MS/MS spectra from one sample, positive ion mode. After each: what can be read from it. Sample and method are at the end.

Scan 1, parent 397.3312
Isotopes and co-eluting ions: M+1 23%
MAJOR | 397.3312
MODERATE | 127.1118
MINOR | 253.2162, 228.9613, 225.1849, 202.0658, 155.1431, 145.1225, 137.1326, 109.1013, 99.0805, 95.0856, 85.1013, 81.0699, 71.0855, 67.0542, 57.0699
The ion is C24H45O4+. Likely class: Fatty Acyls. (p = 0.99). RT 959 s. Collision energy 23.

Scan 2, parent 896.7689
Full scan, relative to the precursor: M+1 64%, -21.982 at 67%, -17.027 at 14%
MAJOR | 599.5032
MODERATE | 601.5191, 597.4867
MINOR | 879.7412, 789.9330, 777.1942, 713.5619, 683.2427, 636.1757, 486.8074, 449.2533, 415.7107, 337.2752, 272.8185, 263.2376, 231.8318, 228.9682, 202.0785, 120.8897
Peaks explained: 601.5191 C39H69O4+, 599.5032 C39H67O4+. Lipid: TG 54:6 (C57H98O6, [M+NH4]+). Only the total of carbons and double bonds is known. RT 960 s. Collision energy 23.

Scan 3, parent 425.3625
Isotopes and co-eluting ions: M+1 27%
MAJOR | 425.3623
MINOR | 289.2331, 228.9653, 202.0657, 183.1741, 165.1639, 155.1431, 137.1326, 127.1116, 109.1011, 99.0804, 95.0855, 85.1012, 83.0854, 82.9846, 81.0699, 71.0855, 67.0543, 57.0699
Main product ions: 155.1431 C10H19O+, 127.1116 C8H15O+, 81.0699 C6H9+. The ion is C26H49O4+. (p = 1.00). RT 967 s. Collision energy 23.

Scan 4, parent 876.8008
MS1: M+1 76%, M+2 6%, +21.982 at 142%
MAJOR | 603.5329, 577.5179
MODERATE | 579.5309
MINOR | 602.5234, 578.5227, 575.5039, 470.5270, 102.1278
Peaks explained: 603.5329 C39H71O4+, 577.5179 C37H69O4+, 575.5039 C37H67O4+, 102.1278 C6H16N+. triacylglycerol; TG 52:2; C55H102O6; [M+NH4]+. Sum composition; the individual chains are not resolved. RT 972 s. Collision energy 23.

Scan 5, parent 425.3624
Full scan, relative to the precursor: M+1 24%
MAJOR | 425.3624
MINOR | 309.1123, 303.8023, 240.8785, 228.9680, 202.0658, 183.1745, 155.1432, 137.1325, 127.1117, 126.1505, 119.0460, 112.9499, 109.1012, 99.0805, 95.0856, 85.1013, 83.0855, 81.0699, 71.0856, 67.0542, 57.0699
The ion is C26H49O4+. May be an in-source fragment. (p = 1.00). RT 957 s. Collision energy 23.

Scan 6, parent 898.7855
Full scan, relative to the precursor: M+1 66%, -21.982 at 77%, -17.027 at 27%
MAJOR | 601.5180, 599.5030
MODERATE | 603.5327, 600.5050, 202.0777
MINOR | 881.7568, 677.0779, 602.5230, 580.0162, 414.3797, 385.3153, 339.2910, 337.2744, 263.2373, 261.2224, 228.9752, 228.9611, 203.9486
Level 3: TG 54:5 | C57H100O6 | [M+NH4]+. RT 946 s. Collision energy 23.

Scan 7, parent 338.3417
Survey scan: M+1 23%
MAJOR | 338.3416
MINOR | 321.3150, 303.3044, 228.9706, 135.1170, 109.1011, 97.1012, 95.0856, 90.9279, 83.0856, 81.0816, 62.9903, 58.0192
Peaks explained: 321.3150 C22H41O+, 303.3044 C22H39+, 83.0856 C6H11+. The ion is C22H44NO+. (p = 1.00). RT 951 s. Collision energy 23.

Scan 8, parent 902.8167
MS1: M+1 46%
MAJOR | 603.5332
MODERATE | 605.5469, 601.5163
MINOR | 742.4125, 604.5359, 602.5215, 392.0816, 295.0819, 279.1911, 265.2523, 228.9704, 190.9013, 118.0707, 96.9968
[M+NH4]+ of TG 54:3, C57H104O6 (rule-based lipid annotation). RT 969 s. Collision energy 23.

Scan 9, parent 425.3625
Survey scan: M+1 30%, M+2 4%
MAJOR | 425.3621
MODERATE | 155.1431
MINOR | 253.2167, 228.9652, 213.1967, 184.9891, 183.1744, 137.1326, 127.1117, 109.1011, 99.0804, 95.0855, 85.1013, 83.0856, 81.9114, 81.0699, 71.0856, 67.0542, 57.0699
Fragment formulas: 155.1431 C10H19O+, 127.1117 C8H15O+, 81.0699 C6H9+. The ion is C26H49O4+. May be an in-source fragment. (p = 1.00). RT 978 s. Collision energy 23.

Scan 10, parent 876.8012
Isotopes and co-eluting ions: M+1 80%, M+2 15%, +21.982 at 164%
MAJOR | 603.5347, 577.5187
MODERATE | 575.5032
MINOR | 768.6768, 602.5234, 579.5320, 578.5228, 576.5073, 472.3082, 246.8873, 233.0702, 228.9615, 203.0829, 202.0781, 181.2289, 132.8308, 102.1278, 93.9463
[M+NH4]+ of TG 52:2, C55H102O6 (rule-based lipid annotation). Only the total of carbons and double bonds is known. RT 945 s. Collision energy 23.

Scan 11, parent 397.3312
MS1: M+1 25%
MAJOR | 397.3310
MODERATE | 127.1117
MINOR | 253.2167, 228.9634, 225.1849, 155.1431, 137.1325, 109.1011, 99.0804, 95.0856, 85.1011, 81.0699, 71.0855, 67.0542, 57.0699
Assigned ions: 155.1431 C10H19O+, 127.1117 C8H15O+, 81.0699 C6H9+. The ion is C24H45O4+. May be an in-source fragment. (p = 0.99). RT 948 s. Collision energy 23.

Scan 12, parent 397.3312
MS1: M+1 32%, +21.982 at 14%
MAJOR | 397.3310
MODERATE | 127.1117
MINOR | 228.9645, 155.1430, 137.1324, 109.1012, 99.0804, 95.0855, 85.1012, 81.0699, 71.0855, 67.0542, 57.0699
The ion is C24H45O4+. Likely class: Fatty Acyls. May be an in-source fragment. (p = 0.99). RT 980 s. Collision energy 23.

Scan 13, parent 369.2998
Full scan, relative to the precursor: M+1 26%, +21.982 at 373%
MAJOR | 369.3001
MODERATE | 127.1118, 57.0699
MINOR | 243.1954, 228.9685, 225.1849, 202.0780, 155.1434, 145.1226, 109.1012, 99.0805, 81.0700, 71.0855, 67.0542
The ion is C22H41O4+. Likely class: Fatty Acyls. (p = 1.00). RT 962 s. Collision energy 23.

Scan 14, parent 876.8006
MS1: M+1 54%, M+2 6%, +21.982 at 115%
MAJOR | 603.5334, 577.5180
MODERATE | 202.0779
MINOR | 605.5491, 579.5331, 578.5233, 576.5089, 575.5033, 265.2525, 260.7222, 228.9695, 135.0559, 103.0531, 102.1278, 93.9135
Fragment formulas: 603.5334 C39H71O4+, 577.5180 C37H69O4+. [M+NH4]+ of TG 52:2, C55H102O6 (rule-based lipid annotation). RT 961 s. Collision energy 23.

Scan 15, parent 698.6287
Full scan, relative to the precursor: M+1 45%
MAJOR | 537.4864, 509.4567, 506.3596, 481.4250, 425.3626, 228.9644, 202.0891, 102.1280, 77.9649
Fragments: 537.4864 C34H65O4+, 509.4567 C32H61O4+. The ion is C42H84NO6+. Likely class: Glycerolipids. (p = 0.99). RT 957 s. Collision energy 23.

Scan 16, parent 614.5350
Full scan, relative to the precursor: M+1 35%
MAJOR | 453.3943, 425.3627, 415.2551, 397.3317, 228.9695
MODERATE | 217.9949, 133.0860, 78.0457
Best ion formula, uncertain: C36H72NO6+. RT 980 s. Collision energy 23.

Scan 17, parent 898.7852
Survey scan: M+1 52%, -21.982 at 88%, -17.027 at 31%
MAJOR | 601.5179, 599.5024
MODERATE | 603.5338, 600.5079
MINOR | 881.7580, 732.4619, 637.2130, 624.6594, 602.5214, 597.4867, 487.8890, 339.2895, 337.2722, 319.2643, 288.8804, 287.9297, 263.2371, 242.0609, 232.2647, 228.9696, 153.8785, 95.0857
Fragments: 603.5338 C39H71O4+, 601.5179 C39H69O4+, 599.5024 C39H67O4+, 597.4867 C39H65O4+. triacylglycerol; TG 54:5; C57H100O6; [M+NH4]+. Only the total of carbons and double bonds is known. RT 972 s. Collision energy 23.

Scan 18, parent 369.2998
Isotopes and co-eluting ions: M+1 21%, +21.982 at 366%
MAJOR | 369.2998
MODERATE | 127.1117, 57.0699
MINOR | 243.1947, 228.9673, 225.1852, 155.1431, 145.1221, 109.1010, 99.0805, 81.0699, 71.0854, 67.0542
The ion is C22H41O4+. (p = 1.00). RT 972 s. Collision energy 23.

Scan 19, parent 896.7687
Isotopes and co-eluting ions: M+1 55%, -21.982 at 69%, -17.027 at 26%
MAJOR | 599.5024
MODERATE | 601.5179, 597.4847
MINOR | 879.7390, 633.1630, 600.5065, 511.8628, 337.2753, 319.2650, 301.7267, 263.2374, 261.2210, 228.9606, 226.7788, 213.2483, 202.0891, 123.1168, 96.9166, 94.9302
Peaks explained: 601.5179 C39H69O4+, 599.5024 C39H67O4+. [M+NH4]+ of TG 54:6, C57H98O6 (rule-based lipid annotation). Sum composition; the individual chains are not resolved. RT 972 s. Collision energy 23.

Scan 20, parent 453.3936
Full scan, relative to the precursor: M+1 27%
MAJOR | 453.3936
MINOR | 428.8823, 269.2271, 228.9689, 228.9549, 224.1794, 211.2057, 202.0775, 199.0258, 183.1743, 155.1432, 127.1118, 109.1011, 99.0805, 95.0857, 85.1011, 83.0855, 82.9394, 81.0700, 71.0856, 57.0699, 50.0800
Main product ions: 155.1432 C10H19O+, 81.0700 C6H9+. The ion is C28H53O4+. May be an in-source fragment. (p = 0.94). RT 977 s. Collision energy 23.

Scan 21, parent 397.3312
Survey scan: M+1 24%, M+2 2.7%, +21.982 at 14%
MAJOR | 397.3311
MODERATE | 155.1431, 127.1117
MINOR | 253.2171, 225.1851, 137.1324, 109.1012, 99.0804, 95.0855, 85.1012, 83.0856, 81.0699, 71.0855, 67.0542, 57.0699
Assigned ions: 155.1431 C10H19O+, 127.1117 C8H15O+. The ion is C24H45O4+. Likely class: Fatty Acyls. May be an in-source fragment. (p = 0.99). RT 970 s. Collision energy 23.

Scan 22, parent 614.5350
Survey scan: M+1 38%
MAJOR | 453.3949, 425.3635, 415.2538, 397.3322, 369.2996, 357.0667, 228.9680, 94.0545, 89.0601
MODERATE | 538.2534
Fragment formulas: 453.3949 C28H53O4+, 425.3635 C26H49O4+. Best ion formula, uncertain: C36H72NO6+. RT 948 s. Collision energy 23.

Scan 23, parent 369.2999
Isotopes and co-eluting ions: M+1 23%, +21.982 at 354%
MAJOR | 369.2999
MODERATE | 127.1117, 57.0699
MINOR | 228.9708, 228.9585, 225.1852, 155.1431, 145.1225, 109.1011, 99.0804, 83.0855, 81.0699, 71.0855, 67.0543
The ion is C22H41O4+. Likely class: Fatty Acyls. (p = 1.00). RT 951 s. Collision energy 23.

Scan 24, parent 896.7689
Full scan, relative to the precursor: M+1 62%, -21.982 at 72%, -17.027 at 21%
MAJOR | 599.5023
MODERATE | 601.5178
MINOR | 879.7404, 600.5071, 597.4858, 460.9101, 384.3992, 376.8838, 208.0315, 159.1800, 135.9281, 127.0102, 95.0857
triacylglycerol; TG 54:6; C57H98O6; [M+NH4]+. RT 949 s. Collision energy 23.

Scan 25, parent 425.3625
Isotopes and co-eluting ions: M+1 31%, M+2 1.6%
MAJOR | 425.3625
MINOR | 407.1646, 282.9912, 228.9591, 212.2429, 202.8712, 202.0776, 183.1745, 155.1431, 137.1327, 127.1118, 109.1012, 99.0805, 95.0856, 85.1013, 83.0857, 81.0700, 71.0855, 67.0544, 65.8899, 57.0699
The ion is C26H49O4+. May be an in-source fragment. (p = 1.00). RT 946 s. Collision energy 23.

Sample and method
Sample origin: Homo sapiens
Acquired on: Thermo Orbitrap Exploris 240
Preparation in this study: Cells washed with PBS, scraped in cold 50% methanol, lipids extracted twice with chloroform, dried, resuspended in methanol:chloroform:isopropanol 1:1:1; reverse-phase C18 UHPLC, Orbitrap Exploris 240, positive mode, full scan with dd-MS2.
Sample metadata: treatment: mock infection; strain: HFF-hTERT fibroblasts; time: 72 hours post infection; material: cultured fibroblast cells
Project: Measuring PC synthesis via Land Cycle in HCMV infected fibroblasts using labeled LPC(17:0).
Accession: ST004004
